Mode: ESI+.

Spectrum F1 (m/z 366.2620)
[96.0798,6] "C6H10N+"; [99.0782,6]; [124.0775,4] "C7H10NO+"; [125.0966,9] "C8H13O+"; [134.0883,5]; [148.1216,4]; [151.1186,4]; [164.1082,16] "C10H14NO+"; [171.0972,4]; [175.0942,4]; [189.1134,7] "C9H17O4+"; [192.1351,29]; [211.1305,6]; [229.1454,25] "C12H21O4+"; [241.2070,5]; [245.1639,5]; [250.1756,6]; [257.1864,4]; [268.1904,12] "C15H26NO3+ (loss of C6H10O)"; [275.1881,4]; [290.2117,28] "C18H28NO2+ (loss of C3H8O2)"; [291.2097,7]; [292.2141,5]; [293.2084,11] "C18H29O3+ (loss of C3H7NO)"; [305.2882,7]; [337.1786,5]; [347.2533,5]; [348.1974,4]; [348.2513,28] "C21H34NO3+ (loss of H2O)"; [349.2251,4]; [349.2593,6]; [350.2467,5]; [351.2520,5]; [364.2124,10]; [364.2575,19]; [366.2569,100]
Call: Formula C21H35NO4 ([M+H]+), rings plus double bonds: 5. No structure assigned. It comes off at 355 s.

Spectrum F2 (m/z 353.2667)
[93.0714,6] "C7H9+"; [95.0883,5]; [109.1011,7] "C8H13+"; [121.0677,5]; [135.1184,7] "C10H15+"; [157.1239,9] "C9H17O2+"; [161.1335,5] "C12H17+"; [163.1082,4]; [175.1504,7]; [179.1078,7] "C11H15O2+"; [179.1405,46]; [180.1453,6]; [189.1051,5]; [235.1724,6]; [237.1855,4] "C15H25O2+"; [259.2040,8] "C18H27O+ (loss of C3H10O3)"; [263.2373,6] "C18H31O+ (loss of C3H6O3)"; [275.1978,5] "C18H27O2+ (loss of C3H10O2)"; [277.2133,100] "C18H29O2+ (loss of C3H8O2)"; [278.2185,15]; [279.2268,4]; [333.2728,6]; [335.1917,4]; [335.2555,90] "C21H35O3+ (loss of H2O)"; [336.2590,25]; [351.2550,13]; [353.2653,29] "precursor"
Call: Likely formula C21H36O4 ([M+H]+, ion C21H37O4+). Confidence 0.94. It comes off at 377 s.

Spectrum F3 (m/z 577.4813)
[83.0853,8] "C6H11+"; [87.0447,11] "C4H7O2+"; [95.0849,13] "C7H11+"; [99.0755,14]; [109.1006,12] "C8H13+"; [110.1064,10]; [111.1194,10]; [125.0965,31] "C8H13O+"; [133.0945,15]; [135.1166,17] "C10H15+"; [155.1092,9]; [161.1328,26] "C12H17+"; [162.1324,8]; [163.1117,8] "C11H15O+"; [171.1030,11] "C9H15O3+"; [173.1138,20]; [177.1269,14] "C12H17O+"; [179.1429,25] "C12H19O+"; [189.1118,99] "C9H17O4+"; [190.1150,9]; [195.1367,44] "C12H19O2+"; [213.1483,8] "C12H21O3+"; [249.2241,9] "C17H29O+"; [259.2052,13] "C18H27O+"; [263.2378,10] "C18H31O+"; [265.2512,48] "C18H33O+"; [266.2599,8]; [277.2133,94] "C18H29O2+"; [278.2176,19]; [293.2085,17] "C18H29O3+"; [295.2236,100] "C18H31O3+"; [405.3639,36]; [459.3584,10]; [459.3897,11]; [477.3850,10]; [575.3827,18]
Call: The ion is C36H65O5+. Confidence 0.98. It comes off at 464 s.

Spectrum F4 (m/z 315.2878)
[85.1034,4]; [95.0869,6] "C7H11+"; [97.1015,8] "C7H13+"; [105.0261,5]; [109.1000,17] "C8H13+"; [123.1141,5]; [125.1358,4]; [149.0585,33]; [150.0575,6]; [239.2348,100] "C16H31O+ (loss of C3H8O2)"; [240.2390,19]; [297.2773,70] "C19H37O2+ (loss of H2O)"; [298.2859,8]; [313.2415,4]; [315.2842,10]
Call: Likely formula C19H38O3 ([M+H]+, ion C19H39O3+). Likely class: Fatty Acyls. Confidence 0.96. It comes off at 474 s.
Chance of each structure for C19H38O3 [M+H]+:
3-hydroxypropyl hexadecanoate, CCCCCCCCCCCCCCCC(=O)OCCCO, p=0.18
2-hydroxypropyl hexadecanoate, CCCCCCCCCCCCCCCC(=O)OCC(C)O, p=0.05
not listed, p=0.77

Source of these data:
Organism: Homo sapiens
Instrument: maXis
Study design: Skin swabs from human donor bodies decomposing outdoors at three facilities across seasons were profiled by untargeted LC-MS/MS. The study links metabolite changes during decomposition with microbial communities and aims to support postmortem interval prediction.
Material: skin swab
Extract: 80% methanol
Method: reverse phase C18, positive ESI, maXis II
Clinical group: deceased
Treatment: decomposition of donor body outdoors
Study: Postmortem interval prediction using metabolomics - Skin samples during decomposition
